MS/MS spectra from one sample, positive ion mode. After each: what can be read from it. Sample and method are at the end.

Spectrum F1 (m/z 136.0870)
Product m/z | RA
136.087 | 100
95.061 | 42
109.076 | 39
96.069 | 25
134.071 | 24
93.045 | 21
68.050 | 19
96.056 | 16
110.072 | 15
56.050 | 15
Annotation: Composition C7H10N3+; not identified further. (p = 0.94). It comes off at 314 s.

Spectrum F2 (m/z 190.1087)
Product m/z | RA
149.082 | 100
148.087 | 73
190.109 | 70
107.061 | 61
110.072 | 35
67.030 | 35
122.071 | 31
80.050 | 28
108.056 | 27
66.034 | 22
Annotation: Assigned ions: 149.082 C7H9N4+, 148.087 C8H10N3+, 110.072 C5H8N3+, 107.061 C6H7N2+. Composition C9H12N5+; not identified further. (p = 0.97). It comes off at 315 s.

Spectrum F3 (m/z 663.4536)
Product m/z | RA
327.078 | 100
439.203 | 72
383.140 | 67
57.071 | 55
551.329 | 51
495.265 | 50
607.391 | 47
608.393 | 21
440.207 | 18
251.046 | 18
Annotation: Assigned ions: 551.329 C34H48O4P+, 439.203 C26H32O4P+, 383.140 C22H24O4P+, 327.078 C18H16O4P+. Level 3: C42H63O4P | [M+H]+ | Tris(2,4-di-tert-butylphenyl)phosphate or isomer | c1(C(C)(C)C)cc(C(C)(C)C)ccc1OP(=O)(Oc1ccc(C(C)(C)C)cc1C(C)(C)C)Oc1ccc(C(C)(C)C)cc1C(C)(C)C. Class: Organic acids and derivatives > Organic phosphoric acids and derivatives. It comes off at 315 s.

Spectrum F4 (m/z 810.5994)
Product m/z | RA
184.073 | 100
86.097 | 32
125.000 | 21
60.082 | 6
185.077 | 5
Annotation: Likely formula C46H84NO8P ([M+H]+, ion C46H85NO8P+). Class: Glycerophospholipids. (p = 0.94). It comes off at 315 s.

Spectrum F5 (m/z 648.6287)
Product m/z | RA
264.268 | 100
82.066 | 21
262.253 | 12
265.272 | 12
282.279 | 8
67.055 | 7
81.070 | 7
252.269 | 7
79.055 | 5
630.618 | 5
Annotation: Main product ions: 264.268 C18H34N+, 82.066 C5H8N+. Head-group and chain ions give ceramide: Cer 18:1;O2/24:1, C42H81NO3, [M+H]+. Double-bond positions are not determined. It comes off at 315 s.

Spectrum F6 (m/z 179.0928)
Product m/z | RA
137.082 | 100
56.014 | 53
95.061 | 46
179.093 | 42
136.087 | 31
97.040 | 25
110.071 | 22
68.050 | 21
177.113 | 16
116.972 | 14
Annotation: Assigned ions: 137.082 C6H9N4+, 136.087 C7H10N3+, 95.061 C5H7N2+, 56.014 C2H2NO+. Composition C8H11N4O+; not identified further. (p = 0.92). It comes off at 315 s.

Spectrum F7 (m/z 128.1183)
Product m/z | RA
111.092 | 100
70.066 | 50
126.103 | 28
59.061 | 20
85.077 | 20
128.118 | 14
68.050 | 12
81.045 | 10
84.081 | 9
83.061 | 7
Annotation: Assigned ions: 111.092 C6H11N2+, 70.066 C4H8N+, 59.061 C2H7N2+. Composition C6H14N3+; not identified further. (p = 0.99). It comes off at 316 s.

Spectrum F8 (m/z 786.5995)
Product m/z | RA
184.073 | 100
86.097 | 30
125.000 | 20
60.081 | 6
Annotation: Fragments are those of a phosphatidylcholine. Mass fits PC 36:2, C44H84NO8P, as [M+H]+. It comes off at 317 s.

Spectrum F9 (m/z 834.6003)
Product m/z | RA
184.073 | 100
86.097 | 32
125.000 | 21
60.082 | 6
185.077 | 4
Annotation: PC 40:6, C48H84NO8P, [M+H]+; phosphatidylcholine by its class-specific fragments. Sum composition; the individual chains are not resolved. It comes off at 317 s.

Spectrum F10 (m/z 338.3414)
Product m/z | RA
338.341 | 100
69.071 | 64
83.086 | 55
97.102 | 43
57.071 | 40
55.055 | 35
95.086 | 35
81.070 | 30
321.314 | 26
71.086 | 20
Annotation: [M+H]+ of FA 22:1 amide, C22H43NO; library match, given at the level the spectrum supports. Class: fatty acid amide. It comes off at 317 s.

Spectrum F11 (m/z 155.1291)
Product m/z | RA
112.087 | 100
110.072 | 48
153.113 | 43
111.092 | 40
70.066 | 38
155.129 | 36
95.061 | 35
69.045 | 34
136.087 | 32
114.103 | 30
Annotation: Composition C7H15N4+; not identified further. (p = 0.99). It comes off at 318 s.

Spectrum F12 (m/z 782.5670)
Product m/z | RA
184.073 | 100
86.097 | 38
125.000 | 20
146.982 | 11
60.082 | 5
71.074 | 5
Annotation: Composition C42H82NNaO8P+; not identified further. Class: Glycerophospholipids. (p = 0.95). It comes off at 318 s.

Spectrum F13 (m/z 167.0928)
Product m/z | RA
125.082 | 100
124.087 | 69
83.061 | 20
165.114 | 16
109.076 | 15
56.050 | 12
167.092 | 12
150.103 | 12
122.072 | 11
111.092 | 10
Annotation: Peaks explained: 125.082 C5H9N4+, 124.087 C6H10N3+, 122.072 C6H8N3+, 109.076 C6H9N2+, 83.061 C4H7N2+, 56.050 C3H6N+. Likely formula C7H10N4O ([M+H]+, ion C7H11N4O+). Class: Organonitrogen compounds. (p = 0.90). It comes off at 318 s.
Candidates for C7H10N4O [M+H]+, with the chance of each: CC(=O)Nc1nc(C)nc(C)n1 (in silico) 6%; CC(=O)Nc1nnc(C)c(C)n1 (in silico) 5%; N-[6-(methylamino)pyrimidin-4-yl]acetamide, CNc1cc(NC(C)=O)ncn1 4%; something else 85%

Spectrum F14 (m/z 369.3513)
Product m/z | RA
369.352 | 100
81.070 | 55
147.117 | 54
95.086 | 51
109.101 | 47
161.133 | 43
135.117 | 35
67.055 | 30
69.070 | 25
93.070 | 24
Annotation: Fragment formulas: 147.117 C11H15+, 109.101 C8H13+, 95.086 C7H11+, 81.070 C6H9+. Formula only (level 4): ion C27H45+; adduct uncertain. It comes off at 318 s.

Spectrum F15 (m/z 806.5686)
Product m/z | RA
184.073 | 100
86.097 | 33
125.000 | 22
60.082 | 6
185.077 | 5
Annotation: Fragments: 184.073 C5H15NO4P+, 86.097 C5H12N+. phosphatidylcholine; PC 38:6; C46H80NO8P; [M+H]+. It comes off at 319 s.

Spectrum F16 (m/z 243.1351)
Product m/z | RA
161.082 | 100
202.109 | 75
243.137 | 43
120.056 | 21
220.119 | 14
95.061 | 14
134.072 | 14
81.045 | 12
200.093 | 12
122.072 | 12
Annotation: Composition C12H15N6+; not identified further. Another ion of the same compound would help confirm this. (p = 0.97). It comes off at 319 s.

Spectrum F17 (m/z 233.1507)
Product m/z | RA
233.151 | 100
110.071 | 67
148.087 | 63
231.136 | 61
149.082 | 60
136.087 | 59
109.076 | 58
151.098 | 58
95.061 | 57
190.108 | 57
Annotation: Composition C11H17N6+; not identified further. Another ion of the same compound would help confirm this. (p = 0.94). It comes off at 319 s.

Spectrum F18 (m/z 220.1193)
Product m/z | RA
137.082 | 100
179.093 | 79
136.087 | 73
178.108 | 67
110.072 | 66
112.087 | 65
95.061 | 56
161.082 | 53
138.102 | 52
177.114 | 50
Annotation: Ion formula probably C10H14N5O+. (p = 0.69). It comes off at 320 s.

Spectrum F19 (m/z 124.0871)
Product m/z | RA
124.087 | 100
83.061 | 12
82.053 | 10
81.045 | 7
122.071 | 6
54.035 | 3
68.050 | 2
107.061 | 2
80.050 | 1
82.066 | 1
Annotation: Fragments: 83.061 C4H7N2+, 81.045 C4H5N2+, 68.050 C4H6N+, 54.035 C3H4N+. Composition C6H10N3+; not identified further. (p = 1.00). It comes off at 320 s.

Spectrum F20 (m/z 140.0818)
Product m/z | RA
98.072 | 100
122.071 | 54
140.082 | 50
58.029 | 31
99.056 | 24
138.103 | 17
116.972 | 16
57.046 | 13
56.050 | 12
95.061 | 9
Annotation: Assigned ions: 122.071 C6H8N3+, 99.056 C4H7N2O+, 98.072 C4H8N3+, 58.029 C2H4NO+. Likely formula C6H9N3O ([M+H]+, ion C6H10N3O+). (p = 0.86). It comes off at 322 s.

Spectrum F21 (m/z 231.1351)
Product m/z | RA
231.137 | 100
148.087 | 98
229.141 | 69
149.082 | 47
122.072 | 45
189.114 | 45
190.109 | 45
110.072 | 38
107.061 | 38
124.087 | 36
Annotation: Composition C11H15N6+; not identified further. Another ion of the same compound would help confirm this. (p = 0.94). It comes off at 322 s.

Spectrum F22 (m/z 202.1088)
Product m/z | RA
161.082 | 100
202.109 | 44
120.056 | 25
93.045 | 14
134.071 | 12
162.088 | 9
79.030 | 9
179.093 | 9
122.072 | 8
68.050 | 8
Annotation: Assigned ions: 161.082 C8H9N4+, 120.056 C6H6N3+, 93.045 C5H5N2+. Composition C10H12N5+; not identified further. (p = 0.99). It comes off at 323 s.

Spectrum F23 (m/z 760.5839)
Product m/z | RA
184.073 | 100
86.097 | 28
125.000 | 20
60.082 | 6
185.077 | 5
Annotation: Peaks explained: 184.073 C5H15NO4P+, 125.000 C2H6O4P+, 86.097 C5H12N+, 60.082 C3H10N+. Fragments are those of a phosphatidylcholine. Mass fits PC 34:1, C42H82NO8P, as [M+H]+. It comes off at 323 s.

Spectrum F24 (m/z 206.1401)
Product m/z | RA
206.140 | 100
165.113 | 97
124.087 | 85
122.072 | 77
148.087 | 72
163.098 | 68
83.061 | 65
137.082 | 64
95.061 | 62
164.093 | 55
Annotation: Composition C10H16N5+; not identified further. (p = 0.94). It comes off at 323 s.

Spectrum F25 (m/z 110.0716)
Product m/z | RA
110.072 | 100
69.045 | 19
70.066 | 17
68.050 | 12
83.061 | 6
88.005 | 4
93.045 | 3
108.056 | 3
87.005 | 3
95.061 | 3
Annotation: Fragments: 83.061 C4H7N2+, 70.066 C4H8N+, 69.045 C3H5N2+, 68.050 C4H6N+. Composition C5H8N3+; not identified further. (p = 1.00). It comes off at 323 s.

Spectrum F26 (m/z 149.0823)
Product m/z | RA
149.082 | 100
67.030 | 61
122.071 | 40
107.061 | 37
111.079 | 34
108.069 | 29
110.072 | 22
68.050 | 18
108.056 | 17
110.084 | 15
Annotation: Fragment formulas: 122.071 C6H8N3+, 107.061 C6H7N2+, 67.030 C3H3N2+. Composition C7H9N4+; not identified further. (p = 0.99). It comes off at 324 s.

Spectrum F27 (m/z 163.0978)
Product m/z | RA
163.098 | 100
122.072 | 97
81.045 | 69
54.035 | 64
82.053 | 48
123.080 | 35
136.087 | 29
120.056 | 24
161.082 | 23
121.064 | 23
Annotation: Main product ions: 136.087 C7H10N3+, 122.072 C6H8N3+, 120.056 C6H6N3+, 81.045 C4H5N2+, 54.035 C3H4N+. Composition C8H11N4+; not identified further. (p = 1.00). It comes off at 324 s.

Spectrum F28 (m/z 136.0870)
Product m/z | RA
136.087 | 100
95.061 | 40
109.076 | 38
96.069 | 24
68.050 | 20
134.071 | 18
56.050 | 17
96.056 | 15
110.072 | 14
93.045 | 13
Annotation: Composition C7H10N3+; not identified further. (p = 1.00). It comes off at 325 s.

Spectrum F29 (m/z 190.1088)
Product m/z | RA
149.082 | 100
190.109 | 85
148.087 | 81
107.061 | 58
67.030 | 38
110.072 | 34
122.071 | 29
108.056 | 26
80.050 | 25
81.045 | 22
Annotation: Composition C9H12N5+; not identified further. (p = 0.99). It comes off at 325 s.

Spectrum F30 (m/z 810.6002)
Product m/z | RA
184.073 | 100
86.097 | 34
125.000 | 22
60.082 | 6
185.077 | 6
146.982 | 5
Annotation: Likely formula C46H84NO8P ([M+H]+, ion C46H85NO8P+). Class: Glycerophospholipids. (p = 0.94). It comes off at 326 s.

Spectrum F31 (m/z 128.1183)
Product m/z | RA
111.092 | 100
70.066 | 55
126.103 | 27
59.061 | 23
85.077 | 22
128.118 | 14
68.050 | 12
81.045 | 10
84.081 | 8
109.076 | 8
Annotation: Composition C6H14N3+; not identified further. (p = 0.99). It comes off at 326 s.

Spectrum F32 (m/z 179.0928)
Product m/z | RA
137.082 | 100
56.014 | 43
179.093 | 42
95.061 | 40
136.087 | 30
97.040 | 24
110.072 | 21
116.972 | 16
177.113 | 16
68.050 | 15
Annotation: Composition C8H11N4O+; not identified further. (p = 0.96). It comes off at 327 s.

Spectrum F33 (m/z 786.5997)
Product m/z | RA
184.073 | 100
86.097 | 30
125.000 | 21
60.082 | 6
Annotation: phosphatidylcholine; PC 36:2; C44H84NO8P; [M+H]+. It comes off at 327 s.

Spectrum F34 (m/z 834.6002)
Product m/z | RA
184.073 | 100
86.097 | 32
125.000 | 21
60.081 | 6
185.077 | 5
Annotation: Lipid: PC 40:6 (C48H84NO8P, [M+H]+). It comes off at 328 s.

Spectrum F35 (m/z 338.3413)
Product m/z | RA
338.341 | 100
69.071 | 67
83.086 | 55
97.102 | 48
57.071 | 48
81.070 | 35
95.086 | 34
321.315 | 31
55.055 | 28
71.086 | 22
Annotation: [M+H]+ of FA 22:1 amide, C22H43NO; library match, given at the level the spectrum supports. (fatty acid amide). It comes off at 328 s.

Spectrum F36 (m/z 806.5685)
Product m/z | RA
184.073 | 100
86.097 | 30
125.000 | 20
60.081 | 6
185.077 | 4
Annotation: phosphatidylcholine; PC 38:6; C46H80NO8P; [M+H]+. It comes off at 329 s.

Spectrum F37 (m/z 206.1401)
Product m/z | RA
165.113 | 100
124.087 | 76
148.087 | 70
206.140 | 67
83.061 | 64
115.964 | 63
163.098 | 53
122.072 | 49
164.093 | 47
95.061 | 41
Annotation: Assigned ions: 165.113 C8H13N4+, 124.087 C6H10N3+. Composition C10H16N5+; not identified further. (p = 0.97). It comes off at 330 s.

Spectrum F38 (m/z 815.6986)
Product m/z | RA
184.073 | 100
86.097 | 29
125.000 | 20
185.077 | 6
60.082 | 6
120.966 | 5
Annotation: sphingomyelin; SM 42:1;O2; C47H95N2O6P; [M+H]+. It comes off at 330 s.

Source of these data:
Organism: Mus musculus
Mass spectrometer: Q Exactive
Preparation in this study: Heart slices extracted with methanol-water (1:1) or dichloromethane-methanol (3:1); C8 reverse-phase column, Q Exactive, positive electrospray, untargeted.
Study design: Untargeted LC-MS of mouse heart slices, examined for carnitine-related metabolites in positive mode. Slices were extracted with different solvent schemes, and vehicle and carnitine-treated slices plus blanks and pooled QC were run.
Run details: extract: methanol-water (1:1); latitude and longitude as deposited: 35.19 N, 97.44 W; method: C8 column, positive mode, Q Exactive; material: heart slices
Dataset: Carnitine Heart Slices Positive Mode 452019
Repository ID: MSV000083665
